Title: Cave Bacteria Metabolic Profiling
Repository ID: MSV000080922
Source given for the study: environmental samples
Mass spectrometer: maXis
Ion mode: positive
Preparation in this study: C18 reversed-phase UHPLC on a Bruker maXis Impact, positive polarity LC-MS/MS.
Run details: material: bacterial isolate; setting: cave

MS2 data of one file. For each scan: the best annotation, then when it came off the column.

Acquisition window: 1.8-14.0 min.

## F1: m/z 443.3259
95.086(5%)
117.061(5%)
118.064(5%) C8H8N+
119.067(8%)
126.881(4%)
128.068(5%)
130.064(10%) C9H8N+
132.084(8%)
133.086(6%)
142.066(6%) C10H8N+
146.060(15%) C9H8NO+
147.064(11%)
159.092(46%) C10H11N2+
160.096(7%)
164.936(5%)
172.096(6%)
184.888(5%)
186.993(4%)
188.071(100%) C11H10NO2+
189.074(22%)
190.074(4%)
205.099(10%)
210.056(4%)
289.946(5%)
357.400(4%)
397.325(6%) C26H41N2O+ loss of CH2O2
430.179(5%)
441.337(4%)
## F2: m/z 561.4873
95.085(11%) C7H11+
109.101(14%) C8H13+
123.117(11%) C9H15+
133.102(7%) C10H13+
137.133(8%) C10H17+
139.110(4%) C9H15O+
149.134(7%) C11H17+
165.164(7%) C12H21+
177.162(5%) C13H21+
207.211(6%) C15H27+
279.231(7%) C18H31O2+
293.247(16%) C19H33O2+
307.264(11%) C20H35O2+
321.235(5%)
321.278(9%) C21H37O2+
335.294(6%) C22H39O2+
349.310(5%) C23H41O2+
363.326(5%) C24H43O2+ loss of C12H22O2
377.341(12%) C25H45O2+ loss of C11H20O2
378.343(5%)
391.354(17%) C26H47O2+ loss of C10H18O2
392.358(5%)
405.369(8%) C27H49O2+ loss of C9H16O2
477.396(11%) C30H53O4+ loss of C6H12
491.408(8%) C31H55O4+ loss of C5H10
543.475(15%) C36H63O3+ loss of H2O
544.480(7%)
561.486(100%) C36H65O4+ precursor
## F3: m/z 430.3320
79.053(3%)
93.070(4%) C7H9+
95.087(2%)
103.055(6%) C8H7+
107.048(2%)
109.102(3%)
120.081(100%) C8H10N+
121.085(11%)
131.050(3%)
149.061(9%) C9H9O2+
166.086(35%) C9H12NO2+
167.092(4%)
## F4: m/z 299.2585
77.039(19%) C6H5+
79.063(18%)
81.075(22%)
93.070(59%) C7H9+
94.074(21%)
95.086(81%) C7H11+
96.091(17%)
99.089(13%)
105.069(26%) C8H9+ loss of C10H26O3
109.101(100%) C8H13+ loss of C10H22O3
111.082(16%) C7H11O+ loss of C11H24O2
119.086(20%) C9H11+ loss of C9H24O3
121.101(37%) C9H13+ loss of C9H22O3
123.082(22%) C8H11O+ loss of C10H24O2
123.115(31%) C9H15+ loss of C9H20O3
127.111(44%) C8H15O+ loss of C10H20O2
133.103(18%) C10H13+ loss of C8H22O3
135.117(17%) C10H15+ loss of C8H20O3
137.095(16%) C9H13O+ loss of C9H22O2
147.118(23%) C11H15+ loss of C7H20O3
151.147(24%) C11H19+ loss of C7H16O3
155.142(18%) C10H19O+ loss of C8H16O2
169.157(18%) C11H21O+ loss of C7H14O2
175.146(14%)
177.166(22%)
183.174(16%) C12H23O+ loss of C6H12O2
189.165(15%)
245.225(23%) C18H29+ loss of 3 H2O
## F5: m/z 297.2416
79.065(14%)
83.053(14%)
93.071(32%) C7H9+
95.086(52%) C7H11+
96.089(19%)
97.102(19%) C7H13+
105.071(23%) C8H9+ loss of C10H24O3
107.086(37%) C8H11+ loss of C10H22O3
109.102(28%) C8H13+ loss of C10H20O3
111.080(32%) C7H11O+ loss of C11H22O2
121.102(48%) C9H13+ loss of C9H20O3
122.102(20%)
123.117(15%) C9H15+ loss of C9H18O3
125.095(100%) C8H13O+ loss of C10H20O2
133.100(18%) C10H13+ loss of C8H20O3
135.122(18%)
145.103(16%) C11H13+ loss of C7H20O3
147.012(14%)
153.127(19%) C10H17O+ loss of C8H16O2
159.115(17%) C12H15+ loss of C6H18O3
161.132(14%) C12H17+ loss of C6H16O3
163.149(39%) C12H19+ loss of C6H14O3
167.143(14%) C11H19O+ loss of C7H14O2
173.132(15%)
181.158(24%) C12H21O+ loss of C6H12O2
189.163(18%)
251.236(18%) C17H31O+ loss of CH2O2
279.233(14%) C18H31O2+ loss of H2O
## F6: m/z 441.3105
112.048(5%)
117.061(7%)
118.062(5%)
122.106(6%)
131.073(7%)
132.079(7%) C9H10N+
137.122(5%)
145.092(7%)
146.060(27%) C9H8NO+
147.062(15%)
159.091(37%) C10H11N2+
170.061(13%) C11H8NO+
172.094(5%)
175.140(5%)
181.020(6%)
185.891(5%)
188.070(100%) C11H10NO2+
189.072(7%)
197.135(5%)
199.091(6%)
205.102(14%) C16H13+
246.946(5%)
249.089(5%)
267.137(5%) C18H19O2+ loss of C9H22N2O
301.176(5%) C19H25O3+ loss of C8H16N2
355.238(5%)
385.168(6%)
437.227(5%)

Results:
F1 (443.3259): [M+H]+ of C27H42N2O3. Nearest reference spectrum C16:0 N-Acyl Tryptophan, CCCCCCCCCCCCCCCC(=O)NC(Cc1c[nH]c2ccccc12)C(=O)O; the fit is partial, so an isomer is as likely. Branching and double-bond position are not determined by this spectrum. Retention time: 500 s.
F2 (561.4873): Composition C36H65O4+; not identified further. Class: Fatty Acyls. Estimated probability 0.99. Retention time: 419 s.
F3 (430.3320): C27H44NO3+; most likely C27H43NO3 as [M+H]+. No structure assigned. Class: Carboxylic acids and derivatives. Estimated probability 0.97. Retention time: 520 s.
F4 (299.2585): Best ion formula, uncertain: C18H35O3+. Estimated probability 0.83. Retention time: 453 s.
F5 (297.2416): Composition C18H33O3+; not identified further. Estimated probability 0.94. Retention time: 433 s.
F6 (441.3105): C27H41N2O3+; most likely C27H40N2O3 as [M+H]+. No structure assigned. Class: Carboxylic acids and derivatives. Estimated probability 0.98. Retention time: 472 s.
